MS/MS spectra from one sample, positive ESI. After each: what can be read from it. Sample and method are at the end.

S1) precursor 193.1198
69.044 Th, 100 C3H5N2+
108.054 Th, 89
122.059 Th, 85
94.040 Th, 71 C4H4N3+ (C4H9N3 lost)
150.077 Th, 64 C6H8N5+ (C2H5N lost)
121.051 Th, 55 C5H5N4+ (C3H8N2 lost)
57.045 Th, 50 C2H5N2+
68.038 Th, 32
83.060 Th, 31 C4H7N2+
67.029 Th, 29 C3H3N2+
71.062 Th, 23 C3H7N2+
163.073 Th, 20 C6H7N6+ (C2H6 lost)
81.047 Th, 19
93.043 Th, 18 C5H5N2+
134.042 Th, 16
134.059 Th, 16
95.044 Th, 16
137.080 Th, 15
Result: Ion formula C8H13N6+; adduct and structure open. Estimated probability 0.94. Retention time: 44 s.

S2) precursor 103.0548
51.024 Th, 100 C4H3+ (C4H4 lost)
77.039 Th, 21 C6H5+ (C2H2 lost)
50.016 Th, 11
52.028 Th, 3
78.043 Th, 3
Result: Ion formula C8H7+; adduct and structure open. Estimated probability 0.99. Retention time: 38 s.

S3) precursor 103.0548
51.023 Th, 100 C4H3+ (C4H4 lost)
77.039 Th, 19 C6H5+ (C2H2 lost)
50.015 Th, 12
52.027 Th, 4
Result: Ion formula C8H7+; adduct and structure open. Estimated probability 0.99. Retention time: 39 s.

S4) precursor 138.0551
92.049 Th, 100 C6H6N+ (CH2O2 lost)
78.035 Th, 98 C5H4N+ (C2H4O2 lost)
53.039 Th, 89 C4H5+ (C3H3NO2 lost)
60.986 Th, 87
79.042 Th, 72
51.021 Th, 56
93.059 Th, 55
94.062 Th, 50
52.030 Th, 43
66.043 Th, 35
65.039 Th, 34 C5H5+ (C2H3NO2 lost)
55.933 Th, 29
80.049 Th, 28 C5H6N+ (C2H2O2 lost)
81.937 Th, 28
68.939 Th, 17
90.034 Th, 16 C6H4N+ (CH4O2 lost)
77.039 Th, 13 C6H5+ (CH3NO2 lost)
61.008 Th, 12
Result: Ion formula C7H8NO2+; adduct and structure open. Likely class: Pyridines and derivatives. Estimated probability 1.00. Retention time: 5 s.

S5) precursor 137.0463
55.029 Th, 100 C2H3N2+ (C3H2N2O lost)
58.953 Th, 46
53.039 Th, 34
60.986 Th, 32
60.951 Th, 29
82.040 Th, 18 C3H4N3+ (C2HNO lost)
67.036 Th, 17
92.024 Th, 15 C4H2N3+ (CH3NO lost)
110.034 Th, 11 C4H4N3O+ (HCN lost)
59.953 Th, 11
79.042 Th, 10
53.014 Th, 10 C2HN2+ (C3H4N2O lost)
93.057 Th, 9
65.041 Th, 9
56.032 Th, 9
65.013 Th, 8 C3HN2+ (C2H4N2O lost)
84.004 Th, 6
78.032 Th, 6
Result: Likely formula C5H4N4O ([M+H]+, ion C5H5N4O+). Estimated probability 0.95. Retention time: 21 s.
Possible structures for C5H4N4O [M+H]+ (probability): Hypoxanthine, Oc1ncnc2nc[nH]c12 0.29; Allopurinol, Oc1ncnc2n[nH]cc12 0.21; 8H-purin-2-ol, Oc1ncc2c(n1)=NCN=2 0.06; 1H-imidazo[4,5-d][1,2,6]oxadiazepine, C1=NOC=Nc2nc[nH]c21 0.04; not listed 0.40

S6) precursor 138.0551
93.057 Th, 100
78.033 Th, 80 C5H4N+ (C2H4O2 lost)
92.048 Th, 73 C6H6N+ (CH2O2 lost)
65.041 Th, 67
94.066 Th, 63 C6H8N+ (CO2 lost)
79.041 Th, 58
51.024 Th, 46 C4H3+ (C3H5NO2 lost)
60.987 Th, 43
53.037 Th, 37 C4H5+ (C3H3NO2 lost)
55.934 Th, 28
81.939 Th, 19
52.027 Th, 16
67.045 Th, 14
80.046 Th, 13
66.047 Th, 12
62.981 Th, 10
77.039 Th, 8 C6H5+ (CH3NO2 lost)
50.015 Th, 4
Result: Ion formula C7H8NO2+; adduct and structure open. Estimated probability 1.00. Retention time: 8 s.

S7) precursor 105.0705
51.024 Th, 100 C4H3+ (C4H6 lost)
77.039 Th, 25 C6H5+ (C2H4 lost)
50.015 Th, 11
74.014 Th, 5
52.027 Th, 4
93.056 Th, 3
52.035 Th, 2
53.041 Th, 2
78.045 Th, 2
Result: Ion formula C8H9+; adduct and structure open. Estimated probability 1.00. Retention time: 52 s.

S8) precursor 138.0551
52.031 Th, 100
78.033 Th, 75 C5H4N+ (C2H4O2 lost)
65.038 Th, 67 C5H5+ (C2H3NO2 lost)
60.987 Th, 39
92.051 Th, 35
55.935 Th, 34
51.023 Th, 31 C4H3+ (C3H5NO2 lost)
79.040 Th, 31
66.047 Th, 29
93.059 Th, 28
67.042 Th, 27
53.038 Th, 22 C4H5+ (C3H3NO2 lost)
94.066 Th, 19 C6H8N+ (CO2 lost)
68.046 Th, 14
81.940 Th, 8
58.063 Th, 7
109.074 Th, 6
109.943 Th, 6
Result: Ion formula C7H8NO2+; adduct and structure open. Likely class: Pyridines and derivatives. Estimated probability 1.00. Retention time: 3 s.

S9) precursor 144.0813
115.054 Th, 100 C9H7+ (CH3N lost)
91.054 Th, 98 C7H7+ (C3H3N lost)
77.038 Th, 65 C6H5+ (C4H5N lost)
117.058 Th, 45
90.045 Th, 41
89.038 Th, 31 C7H5+ (C3H5N lost)
51.023 Th, 23 C4H3+ (C6H7N lost)
65.037 Th, 18 C5H5+ (C5H5N lost)
116.059 Th, 18
142.062 Th, 14
78.043 Th, 14
67.042 Th, 13
101.034 Th, 9
129.051 Th, 8
127.054 Th, 8 C10H7+ (NH3 lost)
102.045 Th, 8
90.902 Th, 7
92.057 Th, 6
Result: Ion formula C10H10N+; adduct and structure open. Estimated probability 1.00. Retention time: 47 s.

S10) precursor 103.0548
51.023 Th, 100 C4H3+ (C4H4 lost)
77.039 Th, 16 C6H5+ (C2H2 lost)
50.015 Th, 14
52.026 Th, 3
Result: Ion formula C8H7+; adduct and structure open. Estimated probability 0.99. Retention time: 40 s.

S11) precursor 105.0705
51.023 Th, 100 C4H3+ (C4H6 lost)
77.038 Th, 20 C6H5+ (C2H4 lost)
52.025 Th, 14
50.015 Th, 10
79.053 Th, 5 C6H7+ (C2H2 lost)
78.041 Th, 4
74.920 Th, 3
60.986 Th, 3
75.022 Th, 3
53.039 Th, 3
103.045 Th, 2
65.037 Th, 2
Result: Ion formula C8H9+; adduct and structure open. Estimated probability 1.00. Retention time: 43 s.

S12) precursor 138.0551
65.038 Th, 100 C5H5+ (C2H3NO2 lost)
78.033 Th, 76 C5H4N+ (C2H4O2 lost)
93.056 Th, 62
53.038 Th, 50 C4H5+ (C3H3NO2 lost)
55.934 Th, 50
60.988 Th, 50
67.043 Th, 46
51.023 Th, 46 C4H3+ (C3H5NO2 lost)
79.039 Th, 37
52.947 Th, 34
56.942 Th, 32
92.050 Th, 32 C6H6N+ (CH2O2 lost)
80.048 Th, 21
52.030 Th, 18
66.034 Th, 17 C4H4N+ (C3H4O2 lost)
94.066 Th, 17 C6H8N+ (CO2 lost)
50.016 Th, 16
60.951 Th, 15
Result: Ion formula C7H8NO2+; adduct and structure open. Estimated probability 1.00. Retention time: 11 s.

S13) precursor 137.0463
55.029 Th, 100 C2H3N2+ (C3H2N2O lost)
119.034 Th, 27 C5H3N4+ (H2O lost)
67.029 Th, 21 C3H3N2+ (C2H2N2O lost)
92.024 Th, 18 C4H2N3+ (CH3NO lost)
65.015 Th, 17 C3HN2+ (C2H4N2O lost)
82.040 Th, 17 C3H4N3+ (C2HNO lost)
53.036 Th, 15
51.021 Th, 14
57.988 Th, 13
110.037 Th, 12
82.065 Th, 10
66.017 Th, 10
70.064 Th, 10
65.040 Th, 10
66.042 Th, 10
121.077 Th, 10
70.994 Th, 9
97.075 Th, 9
Result: Likely formula C5H4N4O ([M+H]+, ion C5H5N4O+). Estimated probability 0.92. Retention time: 24 s.
Possible structures for C5H4N4O [M+H]+ (probability): Allopurinol, Oc1ncnc2n[nH]cc12 0.10; Hypoxanthine, Oc1ncnc2nc[nH]c12 0.09; 8H-purin-2-ol, Oc1ncc2c(n1)=NCN=2 0.06; not listed 0.75

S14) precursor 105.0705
51.023 Th, 100 C4H3+ (C4H6 lost)
77.039 Th, 36 C6H5+ (C2H4 lost)
50.015 Th, 13
52.026 Th, 5
54.040 Th, 4
63.018 Th, 3
65.037 Th, 2
74.019 Th, 2
Result: Ion formula C8H9+; adduct and structure open. Estimated probability 1.00. Retention time: 44 s.

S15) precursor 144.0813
91.055 Th, 100 C7H7+ (C3H3N lost)
77.038 Th, 57 C6H5+ (C4H5N lost)
78.046 Th, 31
89.039 Th, 27 C7H5+ (C3H5N lost)
103.055 Th, 26 C8H7+ (C2H3N lost)
130.065 Th, 26 C9H8N+ (CH2 lost)
116.049 Th, 25 C8H6N+ (C2H4 lost)
63.023 Th, 24 C5H3+ (C5H7N lost)
90.046 Th, 23
115.054 Th, 23 C9H7+ (CH3N lost)
65.038 Th, 21 C5H5+ (C5H5N lost)
117.055 Th, 20
51.023 Th, 14 C4H3+ (C6H7N lost)
105.069 Th, 13 C8H9+ (C2HN lost)
79.053 Th, 11 C6H7+ (C4H3N lost)
102.048 Th, 9
142.064 Th, 7
131.077 Th, 7
Result: Ion formula C10H10N+; adduct and structure open. Estimated probability 0.98. Retention time: 50 s.

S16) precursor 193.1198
122.059 Th, 100
150.077 Th, 97 C6H8N5+ (C2H5N lost)
108.054 Th, 85
96.054 Th, 82 C4H6N3+ (C4H7N3 lost)
69.045 Th, 74 C3H5N2+
57.044 Th, 67 C2H5N2+
94.041 Th, 67 C4H4N3+ (C4H9N3 lost)
149.070 Th, 51
121.050 Th, 50 C5H5N4+ (C3H8N2 lost)
81.045 Th, 48 C4H5N2+
123.066 Th, 42 C5H7N4+ (C3H6N2 lost)
93.044 Th, 42 C5H5N2+
83.060 Th, 41 C4H7N2+
137.080 Th, 36
136.062 Th, 35 C5H6N5+ (C3H7N lost)
56.049 Th, 30 C3H6N+
95.048 Th, 30
106.038 Th, 28
Result: Ion formula C8H13N6+; adduct and structure open. Estimated probability 0.94. Retention time: 44 s.

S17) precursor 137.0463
55.029 Th, 100 C2H3N2+ (C3H2N2O lost)
65.012 Th, 30 C3HN2+ (C2H4N2O lost)
67.029 Th, 28 C3H3N2+ (C2H2N2O lost)
57.986 Th, 17
79.041 Th, 15
53.038 Th, 15
85.011 Th, 13
80.049 Th, 13
54.035 Th, 12 C3H4N+ (C2HN3O lost)
67.041 Th, 11
56.034 Th, 11
82.063 Th, 10
82.039 Th, 9 C3H4N3+ (C2HNO lost)
110.033 Th, 9
83.991 Th, 9
109.073 Th, 9
66.044 Th, 8
92.024 Th, 8 C4H2N3+ (CH3NO lost)
Result: Likely formula C5H4N4O ([M+H]+, ion C5H5N4O+). Estimated probability 0.94. Retention time: 25 s.
Possible structures for C5H4N4O [M+H]+ (probability): Allopurinol, Oc1ncnc2n[nH]cc12 0.35; 8H-purin-2-ol, Oc1ncc2c(n1)=NCN=2 0.14; Hypoxanthine, Oc1ncnc2nc[nH]c12 0.08; not listed 0.43

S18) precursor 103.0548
51.023 Th, 100 C4H3+ (C4H4 lost)
77.038 Th, 22 C6H5+ (C2H2 lost)
50.015 Th, 11
52.026 Th, 6
Result: Ion formula C8H7+; adduct and structure open. Estimated probability 0.99. Retention time: 41 s.

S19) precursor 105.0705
51.023 Th, 100 C4H3+ (C4H6 lost)
77.039 Th, 34 C6H5+ (C2H4 lost)
50.015 Th, 16
53.038 Th, 9 C4H5+ (C4H4 lost)
74.014 Th, 7
63.022 Th, 3
79.052 Th, 2
78.046 Th, 2
52.028 Th, 2
Result: Ion formula C8H9+; adduct and structure open. Estimated probability 1.00. Retention time: 44 s.

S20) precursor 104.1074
58.067 Th, 100 C3H8N+ (C2H6O lost)
75.027 Th, 17
50.014 Th, 15
74.923 Th, 12
60.081 Th, 12 C3H10N+ (C2H4O lost)
52.028 Th, 8
56.052 Th, 5
Result: Ion formula C5H14NO+; adduct and structure open. Estimated probability 1.00. Retention time: 18 s.

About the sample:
Species named by the depositors: Marine sponges, algae and tunicates
Study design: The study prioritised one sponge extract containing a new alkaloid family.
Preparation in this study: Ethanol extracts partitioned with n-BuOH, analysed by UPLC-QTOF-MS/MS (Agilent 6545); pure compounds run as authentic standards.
Method: UPLC-QTOF MS/MS, Agilent 6545
Material: marine sponge n-BuOH extract
Extract: n-BuOH partition of EtOH extract
Project: Marine Specimens Lab
Accession: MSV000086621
